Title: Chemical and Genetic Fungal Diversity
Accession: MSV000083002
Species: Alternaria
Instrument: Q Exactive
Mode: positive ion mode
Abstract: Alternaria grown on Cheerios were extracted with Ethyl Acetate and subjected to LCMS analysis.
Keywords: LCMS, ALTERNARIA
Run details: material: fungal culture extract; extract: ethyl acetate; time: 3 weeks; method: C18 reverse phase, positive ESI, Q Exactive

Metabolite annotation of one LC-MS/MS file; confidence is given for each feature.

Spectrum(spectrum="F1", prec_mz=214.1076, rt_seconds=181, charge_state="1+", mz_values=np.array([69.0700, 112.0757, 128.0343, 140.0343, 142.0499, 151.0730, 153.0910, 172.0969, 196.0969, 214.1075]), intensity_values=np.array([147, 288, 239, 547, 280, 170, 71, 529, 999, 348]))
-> Likely formula C10H15NO4 ([M+H]+, ion C10H16NO4+). Confidence 0.93.
Fragment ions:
  m/z 69.0700 C5H9+
  m/z 112.0757 C6H10NO+
  m/z 128.0343 C5H6NO3+ (C5H10O lost)
  m/z 140.0343 C6H6NO3+ (C4H10O lost)
  m/z 142.0499 C6H8NO3+ (C4H8O lost)
  m/z 153.0910 C9H13O2+ (CH3NO2 lost)
  m/z 172.0969 C8H14NO3+ (C2H2O lost)
  m/z 196.0969 C10H14NO3+ (H2O lost)
  m/z 214.1075 C10H16NO4+ (precursor)

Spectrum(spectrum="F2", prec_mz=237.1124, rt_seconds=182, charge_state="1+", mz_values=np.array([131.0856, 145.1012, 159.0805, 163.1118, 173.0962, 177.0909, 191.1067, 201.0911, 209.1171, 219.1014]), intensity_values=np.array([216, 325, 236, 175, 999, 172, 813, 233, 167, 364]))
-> Level 3: related to the [M+H]+ ion of a known compound, CC(C(=O)O)=C1CCC2(C)CCC(=O)C(C)C2C1=O, with -C2H4 (-28.0313 Da). (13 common, 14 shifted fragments) Ion C13H17O4+, neutral C13H16O4. The scaffold is a hypothesis.
Fragment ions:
  m/z 131.0856 C10H11+
  m/z 145.1012 C11H13+ (C2H4O4 lost)
  m/z 159.0805 C11H11O+ (C2H6O3 lost)
  m/z 163.1118 C11H15O+ (C2H2O3 lost)
  m/z 173.0962 C12H13O+ (CH2O2 + H2O lost)
  m/z 177.0909 C11H13O2+ (C2H4O2 lost)
  m/z 191.1067 C12H15O2+ (CH2O2 lost)
  m/z 201.0911 C13H13O2+ (2 H2O lost)
  m/z 209.1171 C12H17O3+ (CO lost)
  m/z 219.1014 C13H15O3+ (H2O lost)

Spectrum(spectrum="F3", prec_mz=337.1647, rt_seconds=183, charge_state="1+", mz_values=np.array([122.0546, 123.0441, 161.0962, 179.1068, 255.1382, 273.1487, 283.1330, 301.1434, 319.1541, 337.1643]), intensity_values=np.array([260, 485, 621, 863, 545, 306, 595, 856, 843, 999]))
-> Likely formula C18H24O6 ([M+H]+, ion C18H25O6+). Confidence 0.93.
Fragment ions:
  m/z 123.0441 C7H7O2+
  m/z 161.0962 C11H13O+
  m/z 179.1068 C11H15O2+
  m/z 255.1382 C17H19O2+ (CH6O4 lost)
  m/z 273.1487 C17H21O3+ (CH2O2 + H2O lost)
  m/z 283.1330 C18H19O3+ (3 H2O lost)
  m/z 301.1434 C18H21O4+ (2 H2O lost)
  m/z 319.1541 C18H23O5+ (H2O lost)
  m/z 337.1643 C18H25O6+ (precursor)

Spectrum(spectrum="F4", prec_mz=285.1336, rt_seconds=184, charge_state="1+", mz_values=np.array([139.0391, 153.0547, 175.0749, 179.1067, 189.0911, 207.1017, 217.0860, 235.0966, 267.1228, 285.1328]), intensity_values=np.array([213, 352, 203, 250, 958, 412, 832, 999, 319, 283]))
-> Likely formula C14H20O6 ([M+H]+, ion C14H21O6+). Confidence 0.97.
Fragment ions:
  m/z 139.0391 C7H7O3+
  m/z 153.0547 C8H9O3+
  m/z 175.0749 C11H11O2+
  m/z 179.1067 C11H15O2+
  m/z 189.0911 C12H13O2+ (C2H8O4 lost)
  m/z 207.1017 C12H15O3+ (C2H6O3 lost)
  m/z 217.0860 C13H13O3+ (CH8O3 lost)
  m/z 235.0966 C13H15O4+ (CH6O2 lost)
  m/z 267.1228 C14H19O5+ (H2O lost)
  m/z 285.1328 C14H21O6+ (precursor)

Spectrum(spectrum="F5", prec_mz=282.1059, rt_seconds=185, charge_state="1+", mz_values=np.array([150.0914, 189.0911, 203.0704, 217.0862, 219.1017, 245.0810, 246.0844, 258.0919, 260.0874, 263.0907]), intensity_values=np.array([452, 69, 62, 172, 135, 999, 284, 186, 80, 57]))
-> Unassigned.

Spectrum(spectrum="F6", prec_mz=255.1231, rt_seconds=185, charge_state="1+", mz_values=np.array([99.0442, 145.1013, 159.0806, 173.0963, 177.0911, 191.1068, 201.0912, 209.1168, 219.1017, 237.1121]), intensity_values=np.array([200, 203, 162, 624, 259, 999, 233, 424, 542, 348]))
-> Likely formula C13H18O5 ([M+H]+, ion C13H19O5+). Confidence 0.94.
Fragment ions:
  m/z 99.0442 C5H7O2+
  m/z 145.1013 C11H13+
  m/z 159.0806 C11H11O+ (C2H8O4 lost)
  m/z 173.0963 C12H13O+ (CH6O4 lost)
  m/z 177.0911 C11H13O2+ (C2H6O3 lost)
  m/z 191.1068 C12H15O2+ (CH2O2 + H2O lost)
  m/z 201.0912 C13H13O2+ (3 H2O lost)
  m/z 209.1168 C12H17O3+ (CH2O2 lost)
  m/z 219.1017 C13H15O3+ (2 H2O lost)
  m/z 237.1121 C13H17O4+ (H2O lost)

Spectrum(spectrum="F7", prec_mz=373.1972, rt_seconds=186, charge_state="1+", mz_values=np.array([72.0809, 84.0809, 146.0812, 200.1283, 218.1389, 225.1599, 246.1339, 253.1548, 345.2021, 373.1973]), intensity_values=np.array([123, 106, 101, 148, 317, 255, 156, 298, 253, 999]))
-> Likely formula C17H28N2O7 ([M+H]+, ion C17H29N2O7+). Confidence 0.85.
Fragment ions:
  m/z 72.0809 C4H10N+
  m/z 84.0809 C5H10N+
  m/z 146.0812 C6H12NO3+
  m/z 200.1283 C10H18NO3+
  m/z 218.1389 C10H20NO4+
  m/z 225.1599 C12H21N2O2+
  m/z 246.1339 C11H20NO5+
  m/z 253.1548 C13H21N2O3+
  m/z 345.2021 C16H29N2O6+ (CO lost)
  m/z 373.1973 C17H29N2O7+ (precursor)

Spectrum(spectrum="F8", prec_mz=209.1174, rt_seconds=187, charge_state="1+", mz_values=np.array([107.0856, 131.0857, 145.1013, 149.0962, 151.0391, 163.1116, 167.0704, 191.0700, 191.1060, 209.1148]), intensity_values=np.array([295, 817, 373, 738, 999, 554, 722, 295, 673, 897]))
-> Unassigned.

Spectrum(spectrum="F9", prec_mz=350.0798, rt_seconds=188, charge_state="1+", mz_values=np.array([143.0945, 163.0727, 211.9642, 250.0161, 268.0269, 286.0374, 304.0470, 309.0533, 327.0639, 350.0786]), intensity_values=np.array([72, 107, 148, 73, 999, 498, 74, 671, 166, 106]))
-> No confident match or formula.

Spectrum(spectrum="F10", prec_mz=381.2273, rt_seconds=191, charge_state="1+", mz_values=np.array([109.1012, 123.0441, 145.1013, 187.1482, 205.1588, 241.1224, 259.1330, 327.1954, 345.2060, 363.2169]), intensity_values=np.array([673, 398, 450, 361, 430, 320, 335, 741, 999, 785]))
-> Ion formula C21H33O6+; adduct and structure open. Confidence 0.99.
Fragment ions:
  m/z 109.1012 C8H13+
  m/z 123.0441 C7H7O2+
  m/z 145.1013 C11H13+
  m/z 187.1482 C14H19+
  m/z 205.1588 C14H21O+
  m/z 327.1954 C21H27O3+ (3 H2O lost)
  m/z 345.2060 C21H29O4+ (2 H2O lost)
  m/z 363.2169 C21H31O5+ (H2O lost)

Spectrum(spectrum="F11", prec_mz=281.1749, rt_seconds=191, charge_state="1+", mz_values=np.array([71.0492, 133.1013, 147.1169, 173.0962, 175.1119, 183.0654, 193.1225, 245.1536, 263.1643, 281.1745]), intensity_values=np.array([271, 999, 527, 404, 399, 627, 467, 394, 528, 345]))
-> Ion formula C16H25O4+; adduct and structure open. Confidence 1.00.
Fragment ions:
  m/z 71.0492 C4H7O+
  m/z 133.1013 C10H13+
  m/z 147.1169 C11H15+
  m/z 175.1119 C12H15O+
  m/z 183.0654 C9H11O4+ (C7H14 lost)
  m/z 193.1225 C12H17O2+ (C4H8O2 lost)
  m/z 245.1536 C16H21O2+ (2 H2O lost)
  m/z 263.1643 C16H23O3+ (H2O lost)
  m/z 281.1745 C16H25O4+ (precursor)

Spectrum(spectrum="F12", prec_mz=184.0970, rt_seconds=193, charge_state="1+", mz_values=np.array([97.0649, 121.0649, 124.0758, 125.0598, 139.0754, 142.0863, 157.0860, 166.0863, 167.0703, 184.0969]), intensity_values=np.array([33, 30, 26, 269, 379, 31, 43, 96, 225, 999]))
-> Ion formula C9H14NO3+; adduct and structure open. Confidence 1.00.
Fragment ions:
  m/z 97.0649 C6H9O+ (C3H5NO2 lost)
  m/z 121.0649 C8H9O+ (CH5NO2 lost)
  m/z 124.0758 C7H10NO+ (C2H4O2 lost)
  m/z 125.0598 C7H9O2+ (C2H5NO lost)
  m/z 139.0754 C8H11O2+ (CH3NO lost)
  m/z 142.0863 C7H12NO2+ (C2H2O lost)
  m/z 157.0860 C8H13O3+ (HCN lost)
  m/z 166.0863 C9H12NO2+ (H2O lost)
  m/z 167.0703 C9H11O3+ (NH3 lost)
  m/z 184.0969 C9H14NO3+ (precursor)

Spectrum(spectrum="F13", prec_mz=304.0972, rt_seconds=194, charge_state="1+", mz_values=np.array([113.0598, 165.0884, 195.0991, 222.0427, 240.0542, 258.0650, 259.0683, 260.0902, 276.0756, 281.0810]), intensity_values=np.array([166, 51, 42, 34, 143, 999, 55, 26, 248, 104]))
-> No annotation.

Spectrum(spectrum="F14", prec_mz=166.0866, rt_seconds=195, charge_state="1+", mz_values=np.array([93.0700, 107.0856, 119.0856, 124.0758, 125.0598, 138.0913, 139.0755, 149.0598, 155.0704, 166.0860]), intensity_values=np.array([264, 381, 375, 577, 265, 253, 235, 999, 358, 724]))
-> Ion formula C9H12NO2+; adduct and structure open. Confidence 0.98.
Fragment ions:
  m/z 93.0700 C7H9+ (C2H3NO2 lost)
  m/z 107.0856 C8H11+ (CHNO2 lost)
  m/z 124.0758 C7H10NO+ (C2H2O lost)
  m/z 125.0598 C7H9O2+ (C2H3N lost)
  m/z 138.0913 C8H12NO+ (CO lost)
  m/z 139.0755 C8H11O2+ (HCN lost)
  m/z 149.0598 C9H9O2+ (NH3 lost)
  m/z 166.0860 C9H12NO2+ (precursor)

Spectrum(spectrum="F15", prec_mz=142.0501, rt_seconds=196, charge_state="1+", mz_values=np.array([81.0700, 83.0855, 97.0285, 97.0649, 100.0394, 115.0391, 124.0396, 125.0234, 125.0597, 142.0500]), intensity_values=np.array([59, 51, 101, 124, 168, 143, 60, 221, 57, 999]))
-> Ion formula C6H8NO3+; adduct and structure open. Confidence 0.99.
Fragment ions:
  m/z 97.0285 C5H5O2+ (CH3NO lost)
  m/z 100.0394 C4H6NO2+ (C2H2O lost)
  m/z 115.0391 C5H7O3+ (HCN lost)
  m/z 124.0396 C6H6NO2+ (H2O lost)
  m/z 125.0234 C6H5O3+ (NH3 lost)
  m/z 142.0500 C6H8NO3+ (precursor)

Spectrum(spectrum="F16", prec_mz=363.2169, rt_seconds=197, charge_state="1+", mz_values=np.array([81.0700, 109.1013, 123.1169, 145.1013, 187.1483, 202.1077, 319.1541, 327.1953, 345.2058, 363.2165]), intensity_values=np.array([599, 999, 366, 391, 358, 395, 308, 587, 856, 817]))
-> Precursor ion composition C21H31O5+; no structure assigned.
Fragment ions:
  m/z 81.0700 C6H9+
  m/z 109.1013 C8H13+
  m/z 123.1169 C9H15+
  m/z 145.1013 C11H13+
  m/z 187.1483 C14H19+
  m/z 319.1541 C18H23O5+ (C3H8 lost)
  m/z 327.1953 C21H27O3+ (2 H2O lost)
  m/z 345.2058 C21H29O4+ (H2O lost)
  m/z 363.2165 C21H31O5+ (precursor)

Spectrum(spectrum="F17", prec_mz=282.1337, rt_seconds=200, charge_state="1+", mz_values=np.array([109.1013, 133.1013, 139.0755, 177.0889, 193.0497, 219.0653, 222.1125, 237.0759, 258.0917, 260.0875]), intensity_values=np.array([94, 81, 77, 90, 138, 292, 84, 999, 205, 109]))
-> Likely formula C14H16O5 ([M+NH4]+, ion C14H20NO5+). Confidence 0.92.
Fragment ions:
  m/z 109.1013 C8H13+
  m/z 133.1013 C10H13+
  m/z 139.0755 C8H11O2+
  m/z 193.0497 C10H9O4+ (C4H11NO lost)
  m/z 219.0653 C12H11O4+ (C2H9NO lost)
  m/z 222.1125 C12H16NO3+ (C2H4O2 lost)
  m/z 237.0759 C12H13O5+ (C2H7N lost)

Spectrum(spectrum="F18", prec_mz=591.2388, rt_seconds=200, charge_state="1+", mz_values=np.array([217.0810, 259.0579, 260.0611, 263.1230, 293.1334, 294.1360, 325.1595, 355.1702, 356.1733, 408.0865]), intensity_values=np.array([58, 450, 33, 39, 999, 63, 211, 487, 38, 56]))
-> No confident match or formula.

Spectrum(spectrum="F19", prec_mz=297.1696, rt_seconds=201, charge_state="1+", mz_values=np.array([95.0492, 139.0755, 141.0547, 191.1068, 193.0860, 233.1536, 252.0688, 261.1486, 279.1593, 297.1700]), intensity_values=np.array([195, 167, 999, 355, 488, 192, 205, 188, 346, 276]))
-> Ion formula C16H25O5+; adduct and structure open. Confidence 1.00.
Fragment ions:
  m/z 95.0492 C6H7O+
  m/z 139.0755 C8H11O2+
  m/z 141.0547 C7H9O3+
  m/z 191.1068 C12H15O2+
  m/z 193.0860 C11H13O3+
  m/z 233.1536 C15H21O2+ (CH2O2 + H2O lost)
  m/z 261.1486 C16H21O3+ (2 H2O lost)
  m/z 279.1593 C16H23O4+ (H2O lost)
  m/z 297.1700 C16H25O5+ (precursor)

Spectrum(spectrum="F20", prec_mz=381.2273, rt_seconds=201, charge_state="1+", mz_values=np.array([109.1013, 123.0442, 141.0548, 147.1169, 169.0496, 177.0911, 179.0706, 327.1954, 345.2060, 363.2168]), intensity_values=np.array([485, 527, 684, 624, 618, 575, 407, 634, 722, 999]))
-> Ion formula C21H33O6+; adduct and structure open. Confidence 1.00.
Fragment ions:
  m/z 109.1013 C8H13+
  m/z 123.0442 C7H7O2+
  m/z 141.0548 C7H9O3+
  m/z 147.1169 C11H15+
  m/z 169.0496 C8H9O4+
  m/z 177.0911 C11H13O2+
  m/z 179.0706 C10H11O3+
  m/z 327.1954 C21H27O3+ (3 H2O lost)
  m/z 345.2060 C21H29O4+ (2 H2O lost)
  m/z 363.2168 C21H31O5+ (H2O lost)

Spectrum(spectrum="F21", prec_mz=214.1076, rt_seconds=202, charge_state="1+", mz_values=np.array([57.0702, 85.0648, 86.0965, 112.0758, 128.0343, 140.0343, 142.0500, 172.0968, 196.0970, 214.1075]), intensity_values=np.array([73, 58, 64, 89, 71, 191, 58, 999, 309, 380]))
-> Likely formula C10H15NO4 ([M+H]+, ion C10H16NO4+). Confidence 0.95.
Fragment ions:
  m/z 57.0702 C4H9+
  m/z 85.0648 C5H9O+
  m/z 86.0965 C5H12N+
  m/z 112.0758 C6H10NO+
  m/z 128.0343 C5H6NO3+ (C5H10O lost)
  m/z 140.0343 C6H6NO3+ (C4H10O lost)
  m/z 142.0500 C6H8NO3+ (C4H8O lost)
  m/z 172.0968 C8H14NO3+ (C2H2O lost)
  m/z 196.0970 C10H14NO3+ (H2O lost)
  m/z 214.1075 C10H16NO4+ (precursor)

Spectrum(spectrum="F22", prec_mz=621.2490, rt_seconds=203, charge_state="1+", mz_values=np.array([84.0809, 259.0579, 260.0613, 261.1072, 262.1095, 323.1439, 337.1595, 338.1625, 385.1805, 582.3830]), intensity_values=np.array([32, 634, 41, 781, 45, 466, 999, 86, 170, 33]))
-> No annotation.

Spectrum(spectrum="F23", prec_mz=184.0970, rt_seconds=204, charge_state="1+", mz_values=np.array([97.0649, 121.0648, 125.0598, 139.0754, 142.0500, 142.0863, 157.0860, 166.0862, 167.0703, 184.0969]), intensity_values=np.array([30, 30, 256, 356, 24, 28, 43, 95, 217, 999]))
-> Likely formula C9H13NO3 ([M+H]+, ion C9H14NO3+). Confidence 0.93.
Structure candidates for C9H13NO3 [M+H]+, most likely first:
  3-Aipta, CC(=O)C1=C(O)C(C(C)C)NC1=O 15%
  something else 85%
Fragment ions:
  m/z 97.0649 C6H9O+ (C3H5NO2 lost)
  m/z 121.0648 C8H9O+ (CH5NO2 lost)
  m/z 125.0598 C7H9O2+ (C2H5NO lost)
  m/z 139.0754 C8H11O2+ (CH3NO lost)
  m/z 142.0500 C6H8NO3+ (C3H6 lost)
  m/z 142.0863 C7H12NO2+ (C2H2O lost)
  m/z 157.0860 C8H13O3+ (HCN lost)
  m/z 166.0862 C9H12NO2+ (H2O lost)
  m/z 167.0703 C9H11O3+ (NH3 lost)
  m/z 184.0969 C9H14NO3+ (precursor)

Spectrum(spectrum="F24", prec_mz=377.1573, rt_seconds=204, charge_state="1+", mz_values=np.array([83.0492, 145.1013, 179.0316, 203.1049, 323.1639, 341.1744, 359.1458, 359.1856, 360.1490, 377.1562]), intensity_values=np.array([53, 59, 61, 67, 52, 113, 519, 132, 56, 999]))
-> Likely formula C18H26O7 ([M+Na]+, ion C18H26NaO7+). Confidence 0.93.
Fragment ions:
  m/z 83.0492 C5H7O+
  m/z 145.1013 C11H13+
  m/z 179.0316 C7H8NaO4+
  m/z 203.1049 C11H16NaO2+
  m/z 359.1458 C18H24NaO6+ (H2O lost)
  m/z 377.1562 C18H26NaO7+ (precursor)

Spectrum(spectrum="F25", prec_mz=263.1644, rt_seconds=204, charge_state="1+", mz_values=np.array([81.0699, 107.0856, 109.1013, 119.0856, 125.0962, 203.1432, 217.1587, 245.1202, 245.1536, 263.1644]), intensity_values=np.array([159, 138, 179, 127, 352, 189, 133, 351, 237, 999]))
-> Ion formula C16H23O3+; adduct and structure open. Confidence 1.00.
Fragment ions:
  m/z 81.0699 C6H9+
  m/z 107.0856 C8H11+
  m/z 109.1013 C8H13+
  m/z 119.0856 C9H11+
  m/z 125.0962 C8H13O+
  m/z 203.1432 C14H19O+ (C2H4O2 lost)
  m/z 217.1587 C15H21O+ (CH2O2 lost)
  m/z 245.1536 C16H21O2+ (H2O lost)
  m/z 263.1644 C16H23O3+ (precursor)

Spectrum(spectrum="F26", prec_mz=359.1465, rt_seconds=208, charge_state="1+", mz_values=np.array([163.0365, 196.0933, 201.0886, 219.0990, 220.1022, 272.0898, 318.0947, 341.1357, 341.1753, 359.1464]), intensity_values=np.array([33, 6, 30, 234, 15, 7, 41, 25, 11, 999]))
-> Likely formula C18H24O6 ([M+Na]+, ion C18H24NaO6+). Confidence 0.97.
Fragment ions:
  m/z 163.0365 C7H8NaO3+
  m/z 201.0886 C11H14NaO2+
  m/z 219.0990 C11H16NaO3+
  m/z 341.1357 C18H22NaO5+ (H2O lost)
  m/z 359.1464 C18H24NaO6+ (precursor)

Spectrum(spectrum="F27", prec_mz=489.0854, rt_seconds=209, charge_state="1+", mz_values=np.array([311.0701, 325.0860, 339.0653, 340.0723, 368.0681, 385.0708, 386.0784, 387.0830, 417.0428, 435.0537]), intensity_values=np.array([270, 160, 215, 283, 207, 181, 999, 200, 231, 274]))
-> Unknown.

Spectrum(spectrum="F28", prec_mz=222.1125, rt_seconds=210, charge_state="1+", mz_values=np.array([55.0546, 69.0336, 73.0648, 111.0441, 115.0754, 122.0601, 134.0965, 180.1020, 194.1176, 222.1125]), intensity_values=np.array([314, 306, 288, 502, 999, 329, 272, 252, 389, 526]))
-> Ion formula C12H16NO3+; adduct and structure open. Confidence 0.99.
Fragment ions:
  m/z 55.0546 C4H7+
  m/z 69.0336 C4H5O+
  m/z 73.0648 C4H9O+
  m/z 111.0441 C6H7O2+
  m/z 115.0754 C6H11O2+
  m/z 122.0601 C7H8NO+
  m/z 134.0965 C9H12N+ (C3H4O3 lost)
  m/z 180.1020 C10H14NO2+ (C2H2O lost)
  m/z 194.1176 C11H16NO2+ (CO lost)
  m/z 222.1125 C12H16NO3+ (precursor)

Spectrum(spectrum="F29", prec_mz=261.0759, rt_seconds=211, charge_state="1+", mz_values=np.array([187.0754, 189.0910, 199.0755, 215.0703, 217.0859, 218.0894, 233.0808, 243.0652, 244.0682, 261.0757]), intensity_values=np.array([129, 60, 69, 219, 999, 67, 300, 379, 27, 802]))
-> Ion formula C14H13O5+; adduct and structure open. Confidence 1.00.
Fragment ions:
  m/z 187.0754 C12H11O2+ (C2H2O3 lost)
  m/z 189.0910 C12H13O2+ (C2O3 lost)
  m/z 199.0755 C13H11O2+ (CH2O3 lost)
  m/z 215.0703 C13H11O3+ (CH2O2 lost)
  m/z 217.0859 C13H13O3+ (CO2 lost)
  m/z 233.0808 C13H13O4+ (CO lost)
  m/z 243.0652 C14H11O4+ (H2O lost)
  m/z 261.0757 C14H13O5+ (precursor)

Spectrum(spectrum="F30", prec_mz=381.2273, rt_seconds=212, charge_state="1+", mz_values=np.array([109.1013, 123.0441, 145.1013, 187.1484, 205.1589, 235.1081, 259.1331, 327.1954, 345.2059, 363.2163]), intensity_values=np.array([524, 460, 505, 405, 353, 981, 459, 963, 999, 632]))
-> Likely formula C21H32O6 ([M+H]+, ion C21H33O6+). Confidence 0.94.
Fragment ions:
  m/z 109.1013 C8H13+
  m/z 123.0441 C7H7O2+
  m/z 145.1013 C11H13+
  m/z 187.1484 C14H19+
  m/z 205.1589 C14H21O+
  m/z 327.1954 C21H27O3+ (3 H2O lost)
  m/z 345.2059 C21H29O4+ (2 H2O lost)
  m/z 363.2163 C21H31O5+ (H2O lost)

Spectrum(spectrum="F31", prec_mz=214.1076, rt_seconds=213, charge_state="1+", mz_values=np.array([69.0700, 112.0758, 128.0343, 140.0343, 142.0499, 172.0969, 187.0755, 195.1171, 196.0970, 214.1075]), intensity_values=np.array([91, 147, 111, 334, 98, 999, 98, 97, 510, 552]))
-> Likely formula C10H15NO4 ([M+H]+, ion C10H16NO4+). Confidence 0.92.
Fragment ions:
  m/z 69.0700 C5H9+
  m/z 112.0758 C6H10NO+
  m/z 128.0343 C5H6NO3+ (C5H10O lost)
  m/z 140.0343 C6H6NO3+ (C4H10O lost)
  m/z 142.0499 C6H8NO3+ (C4H8O lost)
  m/z 172.0969 C8H14NO3+ (C2H2O lost)
  m/z 196.0970 C10H14NO3+ (H2O lost)
  m/z 214.1075 C10H16NO4+ (precursor)

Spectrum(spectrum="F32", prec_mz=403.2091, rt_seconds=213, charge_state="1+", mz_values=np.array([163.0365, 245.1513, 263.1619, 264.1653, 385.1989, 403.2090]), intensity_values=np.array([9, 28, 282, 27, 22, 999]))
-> Likely formula C21H32O6 ([M+Na]+, ion C21H32NaO6+). Confidence 0.98.
Fragment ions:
  m/z 245.1513 C14H22NaO2+
  m/z 263.1619 C14H24NaO3+
  m/z 385.1989 C21H30NaO5+ (H2O lost)
  m/z 403.2090 C21H32NaO6+ (precursor)

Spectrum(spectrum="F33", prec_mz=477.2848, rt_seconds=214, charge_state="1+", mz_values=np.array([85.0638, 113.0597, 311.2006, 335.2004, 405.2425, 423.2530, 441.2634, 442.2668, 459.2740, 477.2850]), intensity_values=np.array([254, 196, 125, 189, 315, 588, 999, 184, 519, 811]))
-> Ion formula C27H41O7+; adduct and structure open. Confidence 1.00.
Fragment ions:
  m/z 113.0597 C6H9O2+
  m/z 311.2006 C21H27O2+
  m/z 405.2425 C27H33O3+ (H8O4 lost)
  m/z 423.2530 C27H35O4+ (3 H2O lost)
  m/z 441.2634 C27H37O5+ (2 H2O lost)
  m/z 459.2740 C27H39O6+ (H2O lost)
  m/z 477.2850 C27H41O7+ (precursor)

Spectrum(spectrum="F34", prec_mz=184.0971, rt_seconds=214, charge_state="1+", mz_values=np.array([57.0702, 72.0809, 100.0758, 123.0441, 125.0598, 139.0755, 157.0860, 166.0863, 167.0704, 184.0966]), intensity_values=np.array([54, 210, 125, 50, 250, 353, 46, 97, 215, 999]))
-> Ion formula C9H14NO3+; adduct and structure open. Confidence 1.00.
Fragment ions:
  m/z 57.0702 C4H9+
  m/z 72.0809 C4H10N+
  m/z 100.0758 C5H10NO+ (C4H4O2 lost)
  m/z 123.0441 C7H7O2+ (C2H7NO lost)
  m/z 125.0598 C7H9O2+ (C2H5NO lost)
  m/z 139.0755 C8H11O2+ (CH3NO lost)
  m/z 157.0860 C8H13O3+ (HCN lost)
  m/z 166.0863 C9H12NO2+ (H2O lost)
  m/z 167.0704 C9H11O3+ (NH3 lost)
  m/z 184.0966 C9H14NO3+ (precursor)

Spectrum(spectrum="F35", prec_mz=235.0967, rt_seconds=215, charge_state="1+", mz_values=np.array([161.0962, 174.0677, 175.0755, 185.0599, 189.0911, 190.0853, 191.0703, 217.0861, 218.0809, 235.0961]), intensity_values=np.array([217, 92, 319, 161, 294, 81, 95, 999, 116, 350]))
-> Likely formula C13H14O4 ([M+H]+, ion C13H15O4+). Confidence 0.82.
Fragment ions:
  m/z 161.0962 C11H13O+ (C2H2O3 lost)
  m/z 175.0755 C11H11O2+ (C2H4O2 lost)
  m/z 185.0599 C12H9O2+ (CH6O2 lost)
  m/z 189.0911 C12H13O2+ (CH2O2 lost)
  m/z 191.0703 C11H11O3+ (C2H4O lost)
  m/z 217.0861 C13H13O3+ (H2O lost)
  m/z 235.0961 C13H15O4+ (precursor)

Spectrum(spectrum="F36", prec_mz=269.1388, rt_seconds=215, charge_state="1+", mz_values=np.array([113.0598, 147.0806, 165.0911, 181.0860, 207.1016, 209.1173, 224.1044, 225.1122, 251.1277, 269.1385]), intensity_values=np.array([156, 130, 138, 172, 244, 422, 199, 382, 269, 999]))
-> Ion formula C14H21O5+; adduct and structure open. Confidence 1.00.
Fragment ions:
  m/z 113.0598 C6H9O2+
  m/z 147.0806 C10H11O+
  m/z 165.0911 C10H13O2+
  m/z 181.0860 C10H13O3+ (C4H8O2 lost)
  m/z 207.1016 C12H15O3+ (C2H6O2 lost)
  m/z 209.1173 C12H17O3+ (C2H4O2 lost)
  m/z 224.1044 C12H16O4+•
  m/z 225.1122 C12H17O4+ (C2H4O lost)
  m/z 251.1277 C14H19O4+ (H2O lost)
  m/z 269.1385 C14H21O5+ (precursor)

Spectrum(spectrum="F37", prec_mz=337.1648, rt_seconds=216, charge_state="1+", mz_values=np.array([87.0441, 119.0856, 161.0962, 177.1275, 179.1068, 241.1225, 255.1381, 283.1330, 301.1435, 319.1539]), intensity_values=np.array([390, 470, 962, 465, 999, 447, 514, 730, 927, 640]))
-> Ion formula C18H25O6+; adduct and structure open. Confidence 0.97.
Fragment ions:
  m/z 87.0441 C4H7O2+
  m/z 119.0856 C9H11+
  m/z 161.0962 C11H13O+
  m/z 177.1275 C12H17O+
  m/z 179.1068 C11H15O2+
  m/z 241.1225 C16H17O2+ (C2H8O4 lost)
  m/z 255.1381 C17H19O2+ (CH6O4 lost)
  m/z 283.1330 C18H19O3+ (3 H2O lost)
  m/z 301.1435 C18H21O4+ (2 H2O lost)
  m/z 319.1539 C18H23O5+ (H2O lost)

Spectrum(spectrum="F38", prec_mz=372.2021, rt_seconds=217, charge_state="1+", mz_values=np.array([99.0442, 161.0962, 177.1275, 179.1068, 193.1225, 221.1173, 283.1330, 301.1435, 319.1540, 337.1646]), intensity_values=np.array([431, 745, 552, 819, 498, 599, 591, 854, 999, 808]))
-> Likely formula C18H26O7 ([M+NH4]+, ion C18H30NO7+). Confidence 0.99.
Fragment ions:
  m/z 99.0442 C5H7O2+
  m/z 161.0962 C11H13O+
  m/z 177.1275 C12H17O+
  m/z 179.1068 C11H15O2+
  m/z 193.1225 C12H17O2+
  m/z 221.1173 C13H17O3+
  m/z 283.1330 C18H19O3+ (H11NO4 lost)
  m/z 301.1435 C18H21O4+ (H9NO3 lost)
  m/z 319.1540 C18H23O5+ (2 H2O + NH3 lost)
  m/z 337.1646 C18H25O6+ (H2O + NH3 lost)
